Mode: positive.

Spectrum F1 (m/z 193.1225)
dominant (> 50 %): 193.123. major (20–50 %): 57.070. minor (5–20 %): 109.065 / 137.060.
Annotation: Ion C12H17O2+, likely [M+H]+ of C12H16O2; structure open. Likely class: Benzene and substituted derivatives. Estimated probability 0.97. It comes off at 17.3 min.
Peak assignments: 57.070 C4H9+ (loss of C8H8O2); 109.065 C7H9O+ (loss of C5H8O); 137.060 C8H9O2+ (loss of C4H8); 193.123 precursor
Possible structures for C12H16O2 [M+H]+ (probability): 3-tert-butyl-4-methoxybenzaldehyde, COc1ccc(C=O)cc1C(C)(C)C (0.10); 5-tert-butyl-2-methoxybenzaldehyde, COc1ccc(C(C)(C)C)cc1C=O (0.05); something else (0.85)

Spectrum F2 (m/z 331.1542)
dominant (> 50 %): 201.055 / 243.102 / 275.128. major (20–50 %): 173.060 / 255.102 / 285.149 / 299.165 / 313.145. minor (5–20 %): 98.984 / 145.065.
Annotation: The ion is C19H23O5+. Estimated probability 0.99. It comes off at 17.3 min.
Peak assignments: 145.065 C10H9O+ (loss of C9H14O4); 173.060 C11H9O2+ (loss of C8H14O3); 201.055 C12H9O3+ (loss of C7H14O2); 243.102 C15H15O3+ (loss of C4H8O2); 255.102 C16H15O3+ (loss of C3H8O2); 275.128 C16H19O4+ (loss of C3H4O); 285.149 C18H21O3+ (loss of CH2O2); 313.145 C19H21O4+ (loss of H2O)

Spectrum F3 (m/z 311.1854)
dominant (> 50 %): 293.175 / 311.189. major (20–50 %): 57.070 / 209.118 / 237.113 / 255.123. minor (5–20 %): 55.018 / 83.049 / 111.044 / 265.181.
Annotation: No annotation. It comes off at 17.4 min.

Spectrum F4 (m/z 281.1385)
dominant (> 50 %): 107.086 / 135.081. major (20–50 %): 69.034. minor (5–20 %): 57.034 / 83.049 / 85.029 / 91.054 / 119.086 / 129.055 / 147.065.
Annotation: The ion is C15H21O5+. Estimated probability 1.00. It comes off at 17.4 min.
Peak assignments: 57.034 C3H5O+; 69.034 C4H5O+; 83.049 C5H7O+ (loss of C10H14O4); 85.029 C4H5O2+ (loss of C11H16O3); 91.054 C7H7+ (loss of C8H14O5); 107.086 C8H11+ (loss of C7H10O5); 119.086 C9H11+ (loss of C6H10O5); 129.055 C6H9O3+ (loss of C9H12O2); 135.081 C9H11O+ (loss of C6H10O4); 147.065 C6H11O4+ (loss of C9H10O)
Possible structures for C15H22O6 [M+H-H2O]+ (probability): Cc1ccc(C2OC(CO)C(O)C(C(O)CO)O2)cc1C (0.27); Cc1ccc(C2OCC(O)C(C(O)C(O)CO)O2)cc1C (0.09); Cc1ccc(C2OCC(O)C(C(O)C(O)CO)O2)c(C)c1 (0.07); something else (0.57)

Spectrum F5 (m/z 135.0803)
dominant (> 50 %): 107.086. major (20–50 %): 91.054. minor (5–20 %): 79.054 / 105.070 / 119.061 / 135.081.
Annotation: Ion C9H11O+, likely [M+H]+ of C9H10O; structure open. Likely class: Benzene and substituted derivatives. Estimated probability 0.96. It comes off at 17.4 min.
Peak assignments: 79.054 C6H7+ (loss of C3H4O); 91.054 C7H7+ (loss of C2H4O); 105.070 C8H9+ (loss of CH2O); 107.086 C8H11+ (loss of CO); 135.081 precursor
Possible structures for C9H10O [M+H]+ (probability): 3,4-Dimethylbenzaldehyde, Cc1ccc(C=O)cc1C (0.10); 2,4-Dimethylbenzaldehyde, Cc1ccc(C=O)c(C)c1 (0.10); something else (0.80)

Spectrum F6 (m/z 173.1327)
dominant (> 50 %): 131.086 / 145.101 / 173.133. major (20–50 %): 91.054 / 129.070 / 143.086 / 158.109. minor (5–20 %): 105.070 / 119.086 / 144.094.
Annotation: The ion is C13H17+. Estimated probability 1.00. It comes off at 17.5 min.
Peak assignments: 91.054 C7H7+ (loss of C6H10); 105.070 C8H9+ (loss of C5H8); 119.086 C9H11+ (loss of C4H6); 129.070 C10H9+ (loss of C3H8); 131.086 C10H11+ (loss of C3H6); 143.086 C11H11+ (loss of C2H6); 144.094 C11H12+•; 145.101 C11H13+ (loss of C2H4); 158.109 C12H14+•; 173.133 precursor

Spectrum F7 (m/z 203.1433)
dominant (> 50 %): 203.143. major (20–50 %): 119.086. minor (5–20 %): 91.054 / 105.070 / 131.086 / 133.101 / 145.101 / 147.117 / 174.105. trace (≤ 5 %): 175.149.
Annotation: The ion is C14H19O+. Estimated probability 1.00. It comes off at 17.6 min.
Peak assignments: 91.054 C7H7+ (loss of C7H12O); 105.070 C8H9+ (loss of C6H10O); 119.086 C9H11+ (loss of C5H8O); 131.086 C10H11+ (loss of C4H8O); 133.101 C10H13+ (loss of C4H6O); 145.101 C11H13+ (loss of C3H6O); 147.117 C11H15+ (loss of C3H4O); 174.105 C12H14O+•; 175.149 C13H19+ (loss of CO); 203.143 precursor

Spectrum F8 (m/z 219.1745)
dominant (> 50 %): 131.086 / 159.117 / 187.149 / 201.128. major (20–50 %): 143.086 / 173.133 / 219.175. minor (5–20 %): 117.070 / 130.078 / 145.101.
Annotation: The ion is C15H23O+. Estimated probability 1.00. It comes off at 17.6 min.
Peak assignments: 117.070 C9H9+ (loss of C6H14O); 130.078 C10H10+•; 131.086 C10H11+ (loss of C5H12O); 145.101 C11H13+ (loss of C4H10O); 159.117 C12H15+ (loss of C3H8O); 173.133 C13H17+ (loss of C2H6O); 187.149 C14H19+ (loss of CH4O); 219.175 precursor

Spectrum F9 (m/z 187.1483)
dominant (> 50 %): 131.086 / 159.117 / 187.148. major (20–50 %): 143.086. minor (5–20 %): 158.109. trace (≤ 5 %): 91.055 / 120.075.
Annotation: The ion is C14H19+. Estimated probability 0.99. It comes off at 17.6 min.
Peak assignments: 91.055 C7H7+ (loss of C7H12); 131.086 C10H11+ (loss of C4H8); 143.086 C11H11+ (loss of C3H8); 158.109 C12H14+•; 159.117 C12H15+ (loss of C2H4); 187.148 precursor

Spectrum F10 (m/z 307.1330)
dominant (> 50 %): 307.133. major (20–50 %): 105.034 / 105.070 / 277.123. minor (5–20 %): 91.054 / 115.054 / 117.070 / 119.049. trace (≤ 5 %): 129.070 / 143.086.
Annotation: The ion is C20H19O3+. Estimated probability 0.99. It comes off at 17.6 min.
Peak assignments: 91.054 C7H7+; 105.034 C7H5O+; 105.070 C8H9+; 115.054 C9H7+ (loss of C11H12O3); 117.070 C9H9+ (loss of C11H10O3); 119.049 C8H7O+ (loss of C12H12O2); 129.070 C10H9+ (loss of C10H10O3); 143.086 C11H11+ (loss of C9H8O3); 277.123 C19H17O2+ (loss of CH2O); 307.133 precursor

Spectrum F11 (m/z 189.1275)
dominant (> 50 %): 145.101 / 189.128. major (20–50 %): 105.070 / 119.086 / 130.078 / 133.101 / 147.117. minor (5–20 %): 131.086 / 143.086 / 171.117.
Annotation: The ion is C13H17O+. Estimated probability 1.00. It comes off at 17.7 min.
Peak assignments: 105.070 C8H9+ (loss of C5H8O); 119.086 C9H11+ (loss of C4H6O); 130.078 C10H10+•; 131.086 C10H11+ (loss of C3H6O); 133.101 C10H13+ (loss of C3H4O); 143.086 C11H11+ (loss of C2H6O); 145.101 C11H13+ (loss of C2H4O); 147.117 C11H15+ (loss of C2H2O); 171.117 C13H15+ (loss of H2O); 189.128 precursor

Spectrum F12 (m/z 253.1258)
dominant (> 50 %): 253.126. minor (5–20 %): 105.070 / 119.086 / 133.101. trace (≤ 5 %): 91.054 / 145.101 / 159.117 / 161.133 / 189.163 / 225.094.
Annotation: The ion is C14H21O2S+. Estimated probability 0.98. It comes off at 17.8 min.
Peak assignments: 91.054 C7H7+ (loss of C7H14O2S); 105.070 C8H9+ (loss of C6H12O2S); 119.086 C9H11+ (loss of C5H10O2S); 133.101 C10H13+ (loss of C4H8O2S); 145.101 C11H13+ (loss of C3H8O2S); 159.117 C12H15+ (loss of C2H6O2S); 161.133 C12H17+ (loss of C2H4O2S); 189.163 C14H21+ (loss of O2S); 225.094 C12H17O2S+ (loss of C2H4); 253.126 precursor

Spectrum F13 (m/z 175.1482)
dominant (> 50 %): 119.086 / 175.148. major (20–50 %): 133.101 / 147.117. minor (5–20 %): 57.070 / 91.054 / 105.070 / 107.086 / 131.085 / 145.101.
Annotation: The ion is C13H19+. Estimated probability 1.00. It comes off at 17.8 min.
Peak assignments: 57.070 C4H9+ (loss of C9H10); 91.054 C7H7+ (loss of C6H12); 105.070 C8H9+ (loss of C5H10); 107.086 C8H11+ (loss of C5H8); 119.086 C9H11+ (loss of C4H8); 131.085 C10H11+ (loss of C3H8); 133.101 C10H13+ (loss of C3H6); 145.101 C11H13+ (loss of C2H6); 147.117 C11H15+ (loss of C2H4); 175.148 precursor
Possible structures for C13H20O [M+H-H2O]+ (probability): 2,5,5-trimethyl-1,3,6,7-tetrahydronaphthalen-2-ol, CC1(O)CC=C2C(=CCCC2(C)C)C1 (0.12); CC1=CC2=CC(O)CC(C)(C)C2CC1 (in silico) (0.03); something else (0.85)

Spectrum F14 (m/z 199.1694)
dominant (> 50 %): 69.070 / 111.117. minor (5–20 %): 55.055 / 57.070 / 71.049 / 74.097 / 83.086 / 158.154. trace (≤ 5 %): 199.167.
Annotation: The ion is C12H23O2+. Estimated probability 1.00. It comes off at 17.9 min.
Peak assignments: 55.055 C4H7+ (loss of C8H16O2); 57.070 C4H9+ (loss of C8H14O2); 69.070 C5H9+ (loss of C7H14O2); 71.049 C4H7O+ (loss of C8H16O); 83.086 C6H11+ (loss of C6H12O2); 111.117 C8H15+ (loss of C4H8O2)

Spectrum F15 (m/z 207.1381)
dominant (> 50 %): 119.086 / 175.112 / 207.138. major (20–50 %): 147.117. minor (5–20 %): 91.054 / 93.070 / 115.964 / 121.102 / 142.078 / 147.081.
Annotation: The ion is C13H19O2+. Estimated probability 1.00. It comes off at 17.9 min.
Peak assignments: 91.054 C7H7+ (loss of C6H12O2); 93.070 C7H9+ (loss of C6H10O2); 119.086 C9H11+ (loss of C4H8O2); 121.102 C9H13+ (loss of C4H6O2); 142.078 C11H10+•; 147.081 C10H11O+ (loss of C3H8O); 147.117 C11H15+ (loss of C2H4O2); 175.112 C12H15O+ (loss of CH4O); 207.138 precursor

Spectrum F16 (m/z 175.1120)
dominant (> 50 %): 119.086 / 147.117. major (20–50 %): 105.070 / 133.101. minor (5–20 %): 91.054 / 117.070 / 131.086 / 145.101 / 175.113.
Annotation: The ion is C12H15O+. Estimated probability 1.00. It comes off at 17.9 min.
Peak assignments: 91.054 C7H7+ (loss of C5H8O); 105.070 C8H9+ (loss of C4H6O); 117.070 C9H9+ (loss of C3H6O); 119.086 C9H11+ (loss of C3H4O); 131.086 C10H11+ (loss of C2H4O); 133.101 C10H13+ (loss of C2H2O); 145.101 C11H13+ (loss of CH2O); 147.117 C11H15+ (loss of CO); 175.113 precursor

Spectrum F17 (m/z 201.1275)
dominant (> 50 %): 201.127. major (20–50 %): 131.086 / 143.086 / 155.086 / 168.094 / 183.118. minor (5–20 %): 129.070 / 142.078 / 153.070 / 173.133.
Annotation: The ion is C14H17O+. Estimated probability 0.98. It comes off at 17.9 min.
Peak assignments: 129.070 C10H9+ (loss of C4H8O); 131.086 C10H11+ (loss of C4H6O); 142.078 C11H10+•; 143.086 C11H11+ (loss of C3H6O); 153.070 C12H9+ (loss of C2H8O); 155.086 C12H11+ (loss of C2H6O); 168.094 C13H12+•; 173.133 C13H17+ (loss of CO); 183.118 C14H15+ (loss of H2O); 201.127 precursor

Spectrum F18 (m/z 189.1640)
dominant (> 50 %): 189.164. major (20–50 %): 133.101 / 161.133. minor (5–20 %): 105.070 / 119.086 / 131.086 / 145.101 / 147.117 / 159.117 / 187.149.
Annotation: The ion is C14H21+. Estimated probability 1.00. It comes off at 18.0 min.
Peak assignments: 105.070 C8H9+ (loss of C6H12); 119.086 C9H11+ (loss of C5H10); 131.086 C10H11+ (loss of C4H10); 133.101 C10H13+ (loss of C4H8); 145.101 C11H13+ (loss of C3H8); 147.117 C11H15+ (loss of C3H6); 159.117 C12H15+ (loss of C2H6); 161.133 C12H17+ (loss of C2H4); 189.164 precursor

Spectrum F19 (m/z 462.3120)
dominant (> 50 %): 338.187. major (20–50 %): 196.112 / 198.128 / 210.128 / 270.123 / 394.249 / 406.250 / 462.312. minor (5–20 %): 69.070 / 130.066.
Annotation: Tentative: echinulin (C29H39N3O2, [M+H]+), CC(C)=CCc1cc(CC=C(C)C)c2[nH]c(C(C)(C)C=C)c(CC3NC(=O)C(C)NC3=O)c2c1, or a close isomer. It comes off at 18.1 min.
Peak assignments: 130.066 C9H8N+; 196.112 C14H14N+; 198.128 C14H16N+; 210.128 C15H16N+; 338.187 C20H24N3O2+ (loss of C9H16); 394.249 C24H32N3O2+ (loss of C5H8); 406.250 C25H32N3O2+ (loss of C4H8); 462.312 precursor

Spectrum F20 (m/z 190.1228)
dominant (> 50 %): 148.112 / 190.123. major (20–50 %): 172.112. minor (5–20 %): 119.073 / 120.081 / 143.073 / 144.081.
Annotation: Ion C12H16NO+, likely [M+H]+ of C12H15NO; structure open. Estimated probability 0.91. It comes off at 18.2 min.
Peak assignments: 119.073 C8H9N+•; 120.081 C8H10N+ (loss of C4H6O); 143.073 C10H9N+•; 144.081 C10H10N+ (loss of C2H6O); 148.112 C10H14N+ (loss of C2H2O); 172.112 C12H14N+ (loss of H2O); 190.123 precursor

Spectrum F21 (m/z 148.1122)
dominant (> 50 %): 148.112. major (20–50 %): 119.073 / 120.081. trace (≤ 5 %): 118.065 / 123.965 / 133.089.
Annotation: The ion is C10H14N+. Estimated probability 1.00. It comes off at 18.2 min.
Peak assignments: 118.065 C8H8N+ (loss of C2H6); 119.073 C8H9N+•; 120.081 C8H10N+ (loss of C2H4); 148.112 precursor

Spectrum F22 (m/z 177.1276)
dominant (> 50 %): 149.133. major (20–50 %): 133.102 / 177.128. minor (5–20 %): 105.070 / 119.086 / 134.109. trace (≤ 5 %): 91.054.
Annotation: The ion is C12H17O+. Likely class: Benzene and substituted derivatives. Estimated probability 1.00. It comes off at 18.2 min.
Peak assignments: 91.054 C7H7+ (loss of C5H10O); 105.070 C8H9+ (loss of C4H8O); 119.086 C9H11+ (loss of C3H6O); 133.102 C10H13+ (loss of C2H4O); 134.109 C10H14+•; 149.133 C11H17+ (loss of CO); 177.128 precursor

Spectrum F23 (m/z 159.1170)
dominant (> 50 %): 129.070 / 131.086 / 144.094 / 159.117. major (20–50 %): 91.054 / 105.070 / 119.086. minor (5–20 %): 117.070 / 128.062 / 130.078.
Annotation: The ion is C12H15+. Estimated probability 1.00. It comes off at 18.3 min.
Peak assignments: 91.054 C7H7+ (loss of C5H8); 105.070 C8H9+ (loss of C4H6); 117.070 C9H9+ (loss of C3H6); 119.086 C9H11+ (loss of C3H4); 129.070 C10H9+ (loss of C2H6); 130.078 C10H10+•; 131.086 C10H11+ (loss of C2H4); 144.094 C11H12+•; 159.117 precursor

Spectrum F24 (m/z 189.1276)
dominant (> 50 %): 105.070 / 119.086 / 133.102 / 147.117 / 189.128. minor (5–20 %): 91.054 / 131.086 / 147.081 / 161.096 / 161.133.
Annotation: The ion is C13H17O+. Estimated probability 1.00. It comes off at 18.3 min.
Peak assignments: 91.054 C7H7+ (loss of C6H10O); 105.070 C8H9+ (loss of C5H8O); 119.086 C9H11+ (loss of C4H6O); 131.086 C10H11+ (loss of C3H6O); 133.102 C10H13+ (loss of C3H4O); 147.081 C10H11O+ (loss of C3H6); 147.117 C11H15+ (loss of C2H2O); 161.096 C11H13O+ (loss of C2H4); 161.133 C12H17+ (loss of CO); 189.128 precursor

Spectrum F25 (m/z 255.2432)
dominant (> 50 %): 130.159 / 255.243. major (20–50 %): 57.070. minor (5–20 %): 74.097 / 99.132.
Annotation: Ion C15H31N2O+, likely [M+H]+ of C15H30N2O; structure open. Estimated probability 0.99. It comes off at 18.3 min.
Peak assignments: 57.070 C4H9+ (loss of C11H22N2O); 74.097 C4H12N+ (loss of C11H19NO); 130.159 C8H20N+ (loss of C7H11NO); 255.243 precursor
Possible structures for C15H30N2O [M+H]+ (probability): 3-cyclohexyl-1,1-bis(2-methylpropyl)urea, CC(C)CN(CC(C)C)C(=O)NC1CCCCC1 (0.34); 1,1-dibutyl-3-cyclohexylurea, CCCCN(CCCC)C(=O)NC1CCCCC1 (0.14); something else (0.52)

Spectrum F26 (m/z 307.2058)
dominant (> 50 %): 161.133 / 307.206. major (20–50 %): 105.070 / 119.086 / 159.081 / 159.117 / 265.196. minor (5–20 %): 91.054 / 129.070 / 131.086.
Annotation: The ion is C22H27O+. Estimated probability 0.98. It comes off at 18.3 min.
Peak assignments: 91.054 C7H7+; 105.070 C8H9+; 119.086 C9H11+ (loss of C13H16O); 129.070 C10H9+ (loss of C12H18O); 131.086 C10H11+ (loss of C12H16O); 159.081 C11H11O+ (loss of C11H16); 159.117 C12H15+ (loss of C10H12O); 161.133 C12H17+ (loss of C10H10O); 265.196 C20H25+ (loss of C2H2O); 307.206 precursor

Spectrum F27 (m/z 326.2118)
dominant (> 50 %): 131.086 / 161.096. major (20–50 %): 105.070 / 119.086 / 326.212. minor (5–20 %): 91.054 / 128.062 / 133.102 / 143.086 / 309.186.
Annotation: The ion is C21H28NO2+. Likely class: Benzene and substituted derivatives. Estimated probability 1.00. It comes off at 18.4 min.
Peak assignments: 91.054 C7H7+; 105.070 C8H9+; 119.086 C9H11+; 131.086 C10H11+ (loss of C11H17NO2); 133.102 C10H13+ (loss of C11H15NO2); 143.086 C11H11+ (loss of C10H17NO2); 161.096 C11H13O+ (loss of C10H15NO); 309.186 C21H25O2+ (loss of NH3); 326.212 precursor

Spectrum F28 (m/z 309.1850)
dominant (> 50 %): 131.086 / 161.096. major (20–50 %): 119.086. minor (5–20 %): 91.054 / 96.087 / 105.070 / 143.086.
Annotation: Ion C21H25O2+, likely [M+H]+ of C21H24O2; structure open. Estimated probability 0.70. It comes off at 18.4 min.
Peak assignments: 91.054 C7H7+; 105.070 C8H9+; 119.086 C9H11+ (loss of C12H14O2); 131.086 C10H11+ (loss of C11H14O2); 143.086 C11H11+ (loss of C10H14O2); 161.096 C11H13O+ (loss of C10H12O)

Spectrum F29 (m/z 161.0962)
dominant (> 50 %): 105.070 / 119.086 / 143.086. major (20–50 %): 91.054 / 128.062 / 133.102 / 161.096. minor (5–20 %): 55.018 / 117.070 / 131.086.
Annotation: The ion is C11H13O+. Estimated probability 1.00. It comes off at 18.4 min.
Peak assignments: 55.018 C3H3O+ (loss of C8H10); 91.054 C7H7+ (loss of C4H6O); 105.070 C8H9+ (loss of C3H4O); 117.070 C9H9+ (loss of C2H4O); 119.086 C9H11+ (loss of C2H2O); 128.062 C10H8+•; 131.086 C10H11+ (loss of CH2O); 133.102 C10H13+ (loss of CO); 143.086 C11H11+ (loss of H2O); 161.096 precursor

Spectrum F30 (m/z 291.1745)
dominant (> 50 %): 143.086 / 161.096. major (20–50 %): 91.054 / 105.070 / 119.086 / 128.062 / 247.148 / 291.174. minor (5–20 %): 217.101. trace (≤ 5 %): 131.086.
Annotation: Best ion formula, uncertain: C21H23O+. Estimated probability 0.85. It comes off at 18.4 min.
Peak assignments: 91.054 C7H7+; 105.070 C8H9+ (loss of C13H14O); 119.086 C9H11+ (loss of C12H12O); 128.062 C10H8+•; 131.086 C10H11+ (loss of C11H12O); 143.086 C11H11+ (loss of C10H12O); 161.096 C11H13O+ (loss of C10H10); 217.101 C17H13+ (loss of C4H10O); 247.148 C19H19+ (loss of C2H4O); 291.174 precursor

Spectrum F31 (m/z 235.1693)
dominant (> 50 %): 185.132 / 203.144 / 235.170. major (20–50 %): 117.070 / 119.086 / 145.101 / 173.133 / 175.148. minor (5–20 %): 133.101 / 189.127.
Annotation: The ion is C15H23O2+. Estimated probability 1.00. It comes off at 18.5 min.
Peak assignments: 117.070 C9H9+ (loss of C6H14O2); 119.086 C9H11+ (loss of C6H12O2); 133.101 C10H13+ (loss of C5H10O2); 145.101 C11H13+ (loss of C4H10O2); 173.133 C13H17+ (loss of C2H6O2); 175.148 C13H19+ (loss of C2H4O2); 185.132 C14H17+ (loss of CH6O2); 189.127 C13H17O+ (loss of C2H6O); 203.144 C14H19O+ (loss of CH4O); 235.170 precursor

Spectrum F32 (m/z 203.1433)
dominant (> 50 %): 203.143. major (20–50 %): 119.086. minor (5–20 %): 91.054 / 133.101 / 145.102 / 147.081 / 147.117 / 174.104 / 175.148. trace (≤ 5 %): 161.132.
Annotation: The ion is C14H19O+. Estimated probability 1.00. It comes off at 18.5 min.
Peak assignments: 91.054 C7H7+ (loss of C7H12O); 119.086 C9H11+ (loss of C5H8O); 133.101 C10H13+ (loss of C4H6O); 145.102 C11H13+ (loss of C3H6O); 147.081 C10H11O+ (loss of C4H8); 147.117 C11H15+ (loss of C3H4O); 161.132 C12H17+ (loss of C2H2O); 174.104 C12H14O+•; 175.148 C13H19+ (loss of CO); 203.143 precursor

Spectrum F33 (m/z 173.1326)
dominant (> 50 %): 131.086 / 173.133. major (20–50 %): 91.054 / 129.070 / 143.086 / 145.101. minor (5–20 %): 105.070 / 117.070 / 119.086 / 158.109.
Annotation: The ion is C13H17+. Estimated probability 1.00. It comes off at 18.7 min.
Peak assignments: 91.054 C7H7+ (loss of C6H10); 105.070 C8H9+ (loss of C5H8); 117.070 C9H9+ (loss of C4H8); 119.086 C9H11+ (loss of C4H6); 129.070 C10H9+ (loss of C3H8); 131.086 C10H11+ (loss of C3H6); 143.086 C11H11+ (loss of C2H6); 145.101 C11H13+ (loss of C2H4); 158.109 C12H14+•; 173.133 precursor

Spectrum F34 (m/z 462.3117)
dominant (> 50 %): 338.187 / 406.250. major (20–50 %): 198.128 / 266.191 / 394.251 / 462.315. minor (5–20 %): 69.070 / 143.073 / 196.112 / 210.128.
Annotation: C29H39N3O2, [M+H]+: echinulin or an isomer (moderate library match). C1(=O)NC(C)C(=O)NC1Cc1c(C(C)(C)C=C)[nH]c2c(CC=C(C)C)cc(CC=C(C)C)cc12. It comes off at 18.8 min.
Peak assignments: 143.073 C10H9N+•; 196.112 C14H14N+; 198.128 C14H16N+; 210.128 C15H16N+; 266.191 C19H24N+ (loss of C10H16N2O2); 338.187 C20H24N3O2+ (loss of C9H16); 406.250 C25H32N3O2+ (loss of C4H8); 462.315 precursor

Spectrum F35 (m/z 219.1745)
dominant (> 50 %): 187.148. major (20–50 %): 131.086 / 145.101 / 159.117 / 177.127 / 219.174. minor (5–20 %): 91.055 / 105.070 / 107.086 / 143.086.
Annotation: The ion is C15H23O+. Estimated probability 1.00. It comes off at 19.1 min.
Peak assignments: 91.055 C7H7+ (loss of C8H16O); 105.070 C8H9+ (loss of C7H14O); 107.086 C8H11+ (loss of C7H12O); 131.086 C10H11+ (loss of C5H12O); 145.101 C11H13+ (loss of C4H10O); 159.117 C12H15+ (loss of C3H8O); 177.127 C12H17O+ (loss of C3H6); 187.148 C14H19+ (loss of CH4O); 219.174 precursor

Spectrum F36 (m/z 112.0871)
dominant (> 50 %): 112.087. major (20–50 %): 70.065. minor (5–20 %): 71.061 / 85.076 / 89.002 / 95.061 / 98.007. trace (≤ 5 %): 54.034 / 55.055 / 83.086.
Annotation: The ion is C5H10N3+. Likely class: Azoles. Estimated probability 1.00. It comes off at 19.2 min.
Peak assignments: 54.034 C3H4N+ (loss of C2H6N2); 55.055 C4H7+ (loss of CH3N3); 70.065 C4H8N+ (loss of CH2N2); 71.061 C3H7N2+ (loss of C2H3N); 85.076 C4H9N2+ (loss of HCN); 95.061 C5H7N2+ (loss of NH3); 112.087 precursor

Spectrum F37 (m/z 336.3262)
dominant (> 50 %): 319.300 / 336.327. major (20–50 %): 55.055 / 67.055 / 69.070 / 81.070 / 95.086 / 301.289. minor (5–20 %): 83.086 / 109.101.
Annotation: The ion is C22H42NO+. Estimated probability 0.99. It comes off at 19.3 min.
Peak assignments: 55.055 C4H7+; 67.055 C5H7+; 69.070 C5H9+; 81.070 C6H9+; 83.086 C6H11+; 95.086 C7H11+; 109.101 C8H13+; 301.289 C22H37+ (loss of H2O + NH3); 319.300 C22H39O+ (loss of NH3); 336.327 precursor

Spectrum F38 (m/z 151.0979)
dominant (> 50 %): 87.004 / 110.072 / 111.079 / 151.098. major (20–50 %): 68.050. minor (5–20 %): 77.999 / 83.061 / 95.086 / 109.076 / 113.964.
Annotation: The ion is C7H11N4+. Estimated probability 0.99. It comes off at 19.3 min.
Peak assignments: 68.050 C4H6N+ (loss of C3H5N3); 83.061 C4H7N2+ (loss of C3H4N2); 109.076 C6H9N2+ (loss of CH2N2); 110.072 C5H8N3+ (loss of C2H3N); 151.098 precursor

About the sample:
Species: Camellia sinensis
Acquired on: Thermo Q-Exactive Focus
This injection: material: dark tea leaves
Project: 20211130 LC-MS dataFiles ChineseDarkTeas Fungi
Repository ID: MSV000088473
